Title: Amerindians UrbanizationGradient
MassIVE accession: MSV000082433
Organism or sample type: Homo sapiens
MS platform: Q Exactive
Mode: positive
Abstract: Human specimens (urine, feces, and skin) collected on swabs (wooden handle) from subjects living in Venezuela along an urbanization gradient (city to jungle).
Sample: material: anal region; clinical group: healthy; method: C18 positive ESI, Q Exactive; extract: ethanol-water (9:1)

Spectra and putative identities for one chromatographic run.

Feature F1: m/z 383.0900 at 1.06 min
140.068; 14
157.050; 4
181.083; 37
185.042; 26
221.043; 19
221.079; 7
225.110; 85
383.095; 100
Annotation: Unknown.

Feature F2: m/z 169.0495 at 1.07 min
81.034; 7 [C5H5O+]
81.070; 7 [C6H9+]
95.086; 8
105.070; 5
109.028; 31 [C6H5O2+]
109.065; 8
111.008; 4 [C5H3O3+]
111.044; 8 [C6H7O2+]
123.081; 10
125.060; 10 [C7H9O2+]
126.031; 19 [C6H6O3+•]
133.065; 7
141.055; 100 [C7H9O3+]
151.076; 9
154.026; 9
169.050; 55 [precursor]
Annotation: C8H9O4+; most likely C8H8O4 as [M+H]+. No structure assigned. (p = 0.81).
Possible structures for C8H8O4 [M+H]+ (probability): 2,6-Dimethoxyquinone, COC1=CC(=O)C=C(OC)C1=O, p=0.30; 2,5-Dimethoxy-1,4-benzoquinone, COC1=CC(=O)C(OC)=CC1=O, p=0.17; 4,5-dimethoxycyclohexa-3,5-diene-1,2-dione, COC1=CC(=O)C(=O)C=C1OC, p=0.09; 3,5-dimethoxycyclohexa-3,5-diene-1,2-dione, COC1=CC(=O)C(=O)C(OC)=C1, p=0.05; something else, p=0.39

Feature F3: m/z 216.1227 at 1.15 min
83.049; 12 [C5H7O+]
84.960; 17
93.070; 20 [C7H9+]
95.049; 25 [C6H7O+]
95.086; 15 [C7H11+]
97.065; 14 [C6H9O+]
99.044; 41 [C5H7O2+]
101.060; 35 [C5H9O2+]
109.065; 22 [C7H9O+]
111.080; 11 [C7H11O+]
121.065; 17 [C8H9O+]
135.081; 27 [C9H11O+]
139.076; 26 [C8H11O2+]
153.091; 23 [C9H13O2+]
155.107; 11 [C9H15O2+]
163.076; 22 [C10H11O2+]
181.086; 100 [C10H13O3+]
199.097; 20 [C10H15O4+]
Annotation: Composition C10H18NO4+; not identified further. (p = 1.00)

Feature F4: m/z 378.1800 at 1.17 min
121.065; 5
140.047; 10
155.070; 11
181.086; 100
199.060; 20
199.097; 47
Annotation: Unassigned.

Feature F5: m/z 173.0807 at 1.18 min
81.070; 47 [C6H9+]
85.065; 12 [C5H9O+]
93.070; 14 [C7H9+]
95.086; 15 [C7H11+]
97.065; 23 [C6H9O+]
99.044; 12 [C5H7O2+]
109.065; 76 [C7H9O+]
109.101; 12
111.044; 32 [C6H7O2+]
113.060; 17 [C6H9O2+]
122.019; 35
127.075; 39 [C7H11O2+]
137.060; 100 [C8H9O2+]
139.075; 12
150.014; 57
155.070; 24 [C8H11O3+]
155.107; 21
173.080; 15 [precursor]
Annotation: Composition C8H13O4+; not identified further. (p = 0.99)

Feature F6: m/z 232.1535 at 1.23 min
72.081; 100
73.084; 10
74.097; 17
84.960; 17
95.049; 12 [C6H7O+]
99.044; 11 [C5H7O2+]
111.080; 18 [C7H11O+]
113.060; 11 [C6H9O2+]
137.060; 8 [C8H9O2+]
151.076; 9 [C9H11O2+]
158.927; 10
169.086; 10 [C9H13O3+]
176.939; 12
179.070; 11
197.081; 18
204.933; 10
208.955; 11
215.092; 9
Annotation: Composition C11H22NO4+; not identified further. (p = 0.90)

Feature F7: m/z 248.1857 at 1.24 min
81.070; 20 [C6H9+]
84.960; 19
85.065; 63 [C5H9O+]
95.049; 19 [C6H7O+]
95.086; 20 [C7H11+]
107.085; 25 [C8H11+]
109.065; 24 [C7H9O+]
111.081; 19 [C7H11O+]
121.101; 28
124.087; 19
125.096; 23
149.096; 25 [C10H13O+]
153.091; 30 [C9H13O2+]
167.107; 100 [C10H15O2+]
185.117; 32 [C10H17O3+]
195.101; 46
213.112; 29
221.076; 22
Annotation: C12H26NO4+; most likely C12H22O4 as [M+NH4]+. No structure assigned. (p = 0.95)

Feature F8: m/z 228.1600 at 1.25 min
81.070; 16 [C6H9+]
85.065; 16 [C5H9O+]
86.097; 49
95.049; 28 [C6H7O+]
95.086; 25 [C7H11+]
99.044; 29 [C5H7O2+]
107.086; 26 [C8H11+]
109.065; 28 [C7H9O+]
109.101; 29 [C8H13+]
116.071; 83
123.080; 100
125.096; 16
151.076; 26 [C9H11O2+]
151.112; 19 [C10H15O+]
163.940; 21
165.091; 60 [C10H13O2+]
181.050; 16
182.154; 17 [C11H20NO+]
Annotation: Composition C12H22NO3+; not identified further. (p = 1.00)

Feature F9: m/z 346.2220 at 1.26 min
86.097; 16 [C5H12N+]
102.091; 100 [C5H12NO+]
123.117; 24 [C9H15+]
128.108; 5 [C7H14NO+]
137.059; 4 [C8H9O2+]
346.223; 44 [precursor]
Annotation: Composition C17H32NO6+; not identified further. (p = 0.99)

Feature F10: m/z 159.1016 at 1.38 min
55.935; 17
72.937; 10
81.070; 52 [C6H9+]
85.029; 12 [C4H5O2+]
90.948; 10
95.086; 43 [C7H11+]
97.065; 76 [C6H9O+]
99.080; 6 [C6H11O+]
113.964; 41
123.080; 51
125.003; 9
125.961; 5
128.951; 20
131.974; 21
135.945; 10
141.091; 100 [C8H13O2+]
146.961; 14
153.956; 8
Annotation: C8H15O3+; most likely C8H14O3 as [M+H]+. No structure assigned. (p = 0.99)

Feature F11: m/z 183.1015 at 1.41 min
71.049; 16 [C4H7O+]
81.070; 13 [C6H9+]
93.070; 32 [C7H9+]
95.086; 35 [C7H11+]
97.065; 36 [C6H9O+]
99.044; 96 [C5H7O2+]
109.101; 19 [C8H13+]
113.964; 35
119.086; 19 [C9H11+]
123.080; 64
125.060; 100 [C7H9O2+]
127.075; 19 [C7H11O2+]
133.028; 32
137.096; 57 [C9H13O+]
147.081; 22 [C10H11O+]
155.107; 32 [C9H15O2+]
165.091; 78 [C10H13O2+]
183.102; 57 [precursor]
Annotation: Composition C10H15O3+; not identified further. (p = 1.00)

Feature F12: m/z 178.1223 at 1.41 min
58.066; 20 [C3H8N+]
91.054; 12 [C7H7+]
119.049; 51 [C8H7O+]
178.122; 100 [precursor]
Annotation: Composition C11H16NO+; not identified further. (p = 1.00).
Possible structures for C11H16NO [M]+ (probability): (3-formylphenyl)methyl-trimethylazanium, C[N+](C)(C)Cc1cccc(C=O)c1, p=0.31; (2-formylphenyl)methyl-trimethylazanium, C[N+](C)(C)Cc1ccccc1C=O, p=0.27; trimethyl(phenacyl)azanium, C[N+](C)(C)CC(=O)c1ccccc1, p=0.16; (4-formylphenyl)methyl-trimethylazanium, C[N+](C)(C)Cc1ccc(C=O)cc1, p=0.04; something else, p=0.22

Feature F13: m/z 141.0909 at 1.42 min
55.018; 11 [C3H3O+]
55.055; 5 [C4H7+]
56.965; 9
57.034; 8 [C3H5O+]
67.055; 11 [C5H7+]
79.054; 8 [C6H7+]
81.070; 99 [C6H9+]
85.029; 45 [C4H5O2+]
95.049; 9 [C6H7O+]
95.086; 71 [C7H11+]
97.065; 100 [C6H9O+]
99.081; 8 [C6H11O+]
113.964; 13
116.966; 5
123.080; 40
130.046; 6
131.974; 6
141.091; 27 [precursor]
Annotation: Composition C8H13O2+; not identified further. (p = 1.00)

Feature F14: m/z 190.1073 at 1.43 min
81.070; 11 [C6H9+]
109.065; 17 [C7H9O+]
111.044; 9 [C6H7O2+]
127.075; 16 [C7H11O2+]
137.060; 100 [C8H9O2+]
155.070; 40 [C8H11O3+]
167.977; 7
173.081; 98 [C8H13O4+]
Annotation: Composition C8H16NO4+; not identified further. (p = 1.00)

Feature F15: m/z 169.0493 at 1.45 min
67.055; 5 [C5H7+]
79.054; 10 [C6H7+]
81.034; 5 [C5H5O+]
81.070; 14 [C6H9+]
84.960; 8
95.086; 42
97.065; 6 [C6H9O+]
105.070; 12
109.028; 35 [C6H5O2+]
109.065; 34
111.044; 23 [C6H7O2+]
123.080; 74
125.060; 12 [C7H9O2+]
126.031; 19 [C6H6O3+•]
141.055; 100 [C7H9O3+]
151.075; 23
154.026; 7
169.050; 54 [precursor]
Annotation: C8H9O4+; most likely C8H8O4 as [M+H]+. No structure assigned. (p = 0.96).
Possible structures for C8H8O4 [M+H]+ (probability): 2,6-Dimethoxyquinone, COC1=CC(=O)C=C(OC)C1=O, p=0.18; 2,5-Dimethoxy-1,4-benzoquinone, COC1=CC(=O)C(OC)=CC1=O, p=0.14; 4,5-dimethoxycyclohexa-3,5-diene-1,2-dione, COC1=CC(=O)C(=O)C=C1OC, p=0.05; 3,5-dimethoxycyclohexa-3,5-diene-1,2-dione, COC1=CC(=O)C(=O)C(OC)=C1, p=0.04; something else, p=0.59

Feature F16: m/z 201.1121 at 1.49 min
71.050; 10 [C4H7O+]
81.070; 8 [C6H9+]
93.070; 7 [C7H9+]
95.086; 14 [C7H11+]
97.065; 10 [C6H9O+]
99.044; 100 [C5H7O2+]
109.101; 6 [C8H13+]
119.086; 8 [C9H11+]
123.080; 17
125.060; 13 [C7H9O2+]
127.075; 19 [C7H11O2+]
137.096; 20 [C9H13O+]
141.091; 15 [C8H13O2+]
147.080; 7 [C10H11O+]
155.107; 30 [C9H15O2+]
165.091; 30 [C10H13O2+]
183.102; 60 [C10H15O3+]
Annotation: C10H17O4+; most likely C10H16O4 as [M+H]+. No structure assigned. (p = 0.92).
Possible structures for C10H16O4 [M+H]+ (probability): 6,9-dioxo-decanoic acid, CC(=O)CCC(=O)CCCCC(=O)O, p=0.31; something else, p=0.69

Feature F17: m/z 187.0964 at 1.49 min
79.054; 10 [C6H7+]
81.070; 22 [C6H9+]
95.086; 34 [C7H11+]
97.065; 4 [C6H9O+]
99.081; 4 [C6H11O+]
105.070; 11 [C8H9+]
109.065; 7 [C7H9O+]
123.080; 100
127.039; 5 [C6H7O3+]
141.091; 13 [C8H13O2+]
151.075; 41 [C9H11O2+]
155.034; 8
169.086; 20 [C9H13O3+]
187.097; 9 [precursor]
Annotation: Composition C9H15O4+; not identified further. (p = 1.00)

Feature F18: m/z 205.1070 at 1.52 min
79.054; 7 [C6H7+]
81.070; 16 [C6H9+]
95.086; 23 [C7H11+]
105.070; 11 [C8H9+]
123.080; 100
137.060; 7
141.091; 17 [C8H13O2+]
151.075; 52 [C9H11O2+]
169.086; 30 [C9H13O3+]
187.097; 25 [C9H15O4+]
Annotation: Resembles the [M+H]+ spectrum of Hydroxysebacic acid (O=C(O)CCCCCCC(O)CC(=O)O, m/z 219.1227); the precursor differs by -CH2. Likely C9H16O5, observed as [M+H]+. The link is tentative.

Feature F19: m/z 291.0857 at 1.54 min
123.044; 49 [C7H7O2+]
130.050; 5
139.039; 100 [C7H7O3+]
147.044; 18 [C9H7O2+]
161.060; 5 [C10H9O2+]
165.055; 15 [C9H9O3+]
207.065; 7 [C11H11O4+]
291.086; 5 [precursor]
Annotation: [M+H]+, C15H14O6, Oc1cc(O)c2c(c1)OC(c1ccc(O)c(O)c1)C(O)C2, epicatechin [level 2] Could also be 3`,4,4`,5,7-Pentahydroxyflavan (Oc1cc(O)c2c(c1)OC(c1ccc(O)c(O)c1)CC2O).

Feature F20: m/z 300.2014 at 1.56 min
89.060; 100 [C4H9O2+ (*CCOCCO)]
133.086; 56
177.112; 16
283.175; 40 [C12H27O7+]
Annotation: Hexaethylene glycol, OCCOCCOCCOCCOCCOCCO; C12H26O7, [M+NH4]+. No standard was run. (p = 0.94).
Possible structures for C12H26O7 [M+NH4]+ (probability): Hexaethylene glycol, OCCOCCOCCOCCOCCOCCO, p=0.94; something else, p=0.06

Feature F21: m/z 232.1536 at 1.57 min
69.070; 5 [C5H9+]
71.049; 9 [C4H7O+]
81.070; 6 [C6H9+]
93.070; 5 [C7H9+]
95.049; 7 [C6H7O+]
95.085; 6 [C7H11+]
97.065; 5 [C6H9O+]
99.044; 6 [C5H7O2+]
107.049; 10 [C7H7O+]
109.065; 6 [C7H9O+]
111.080; 6 [C7H11O+]
133.101; 6
137.096; 5 [C9H13O+]
139.075; 5 [C8H11O2+]
151.112; 6 [C10H15O+]
161.096; 17 [C11H13O+]
179.107; 100 [C11H15O2+]
197.117; 31 [C11H17O3+]
Annotation: C11H22NO4+; most likely C11H18O4 as [M+NH4]+. No structure assigned. (p = 0.97)

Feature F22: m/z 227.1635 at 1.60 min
69.034; 15 [C4H5O+]
71.050; 18 [C4H7O+]
85.065; 14 [C5H9O+]
93.070; 13 [C7H9+]
99.044; 23 [C5H7O2+]
107.086; 15 [C8H11+]
109.065; 17 [C7H9O+]
109.101; 30 [C8H13+]
121.101; 12
123.081; 31
125.060; 15 [C7H9O2+]
125.096; 100
133.101; 14
149.096; 13 [C10H13O+]
151.112; 30 [C10H15O+]
167.070; 14
191.143; 16 [C13H19O+]
209.153; 26 [C13H21O2+]
Annotation: C13H23O3+; most likely C13H22O3 as [M+H]+. No structure assigned. (p = 0.99)

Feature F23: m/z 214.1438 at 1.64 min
81.070; 50 [C6H9+]
85.065; 40 [C5H9O+]
93.070; 47 [C7H9+]
95.049; 53 [C6H7O+]
95.086; 51 [C7H11+]
107.049; 68 [C7H7O+]
107.086; 70 [C8H11+]
109.065; 45 [C7H9O+]
125.096; 38
127.112; 41 [C8H15O+]
135.080; 88 [C9H11O+]
140.047; 76 [C7H8O3+•]
149.096; 40 [C10H13O+]
153.091; 100 [C9H13O2+]
155.070; 97 [C8H11O3+]
163.039; 71
167.071; 37
195.102; 54
Annotation: C11H20NO3+; most likely C11H16O3 as [M+NH4]+. No structure assigned. (p = 0.98)

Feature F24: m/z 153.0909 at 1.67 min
56.965; 5
79.054; 6 [C6H7+]
81.070; 6 [C6H9+]
93.070; 16 [C7H9+]
95.049; 100 [C6H7O+]
107.086; 13 [C8H11+]
109.065; 6 [C7H9O+]
111.044; 12 [C6H7O2+]
111.081; 9 [C7H11O+]
125.060; 13 [C7H9O2+]
135.080; 9 [C9H11O+]
153.091; 12 [precursor]
Annotation: Composition C9H13O2+; not identified further. (p = 1.00)

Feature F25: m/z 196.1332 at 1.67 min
93.070; 24 [C7H9+]
95.049; 7 [C6H7O+]
105.070; 8 [C8H9+]
107.086; 30 [C8H11+]
108.081; 12
109.065; 12 [C7H9O+]
109.101; 12 [C8H13+]
113.964; 16
131.974; 9
133.101; 17
135.080; 27 [C9H11O+]
137.060; 12 [C8H9O2+]
137.096; 8 [C9H13O+]
149.096; 8 [C10H13O+]
150.055; 9
150.128; 14 [C10H16N+]
151.039; 13
196.133; 100 [precursor]
Annotation: Composition C11H18NO2+; not identified further. (p = 1.00)

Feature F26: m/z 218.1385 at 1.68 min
93.070; 4 [C7H9+]
95.086; 5 [C7H11+]
97.065; 6 [C6H9O+]
99.044; 28 [C5H7O2+]
119.086; 5 [C9H11+]
123.080; 10
125.060; 5 [C7H9O2+]
127.075; 8 [C7H11O2+]
137.096; 8 [C9H13O+]
141.091; 7 [C8H13O2+]
144.081; 14
155.107; 12 [C9H15O2+]
165.091; 26 [C10H13O2+]
168.026; 6
176.039; 7
183.102; 100 [C10H15O3+]
187.046; 6
Annotation: Composition C10H20NO4+; not identified further. (p = 1.00)

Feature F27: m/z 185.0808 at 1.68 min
84.960; 22
93.070; 5 [C7H9+]
102.970; 5
110.036; 6
111.081; 6 [C7H11O+]
125.060; 43 [C7H9O2+]
139.075; 11 [C8H11O2+]
143.997; 5
153.055; 100 [C8H9O3+]
154.063; 28 [C8H10O3+•]
170.057; 8
185.081; 36 [precursor]
Annotation: Composition C9H13O4+; not identified further. (p = 1.00)

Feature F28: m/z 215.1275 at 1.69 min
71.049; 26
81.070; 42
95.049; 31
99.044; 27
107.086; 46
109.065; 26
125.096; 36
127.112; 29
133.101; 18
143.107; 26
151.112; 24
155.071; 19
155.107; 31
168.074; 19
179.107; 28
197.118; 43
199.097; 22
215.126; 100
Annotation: Unknown.

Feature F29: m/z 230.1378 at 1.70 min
85.065; 18 [C5H9O+]
93.070; 14 [C7H9+]
95.049; 100 [C6H7O+]
95.086; 28 [C7H11+]
96.053; 14
99.044; 39 [C5H7O2+]
107.086; 10 [C8H11+]
109.065; 14 [C7H9O+]
111.044; 8 [C6H7O2+]
129.055; 12 [C6H9O3+]
135.081; 47 [C9H11O+]
149.096; 8 [C10H13O+]
153.091; 44 [C9H13O2+]
167.107; 9 [C10H15O2+]
169.123; 13 [C10H17O2+]
177.091; 13 [C11H13O2+]
195.102; 40 [C11H15O3+]
213.112; 15 [C11H17O4+]
Annotation: C11H20NO4+; most likely C11H16O4 as [M+NH4]+. No structure assigned. (p = 0.99)
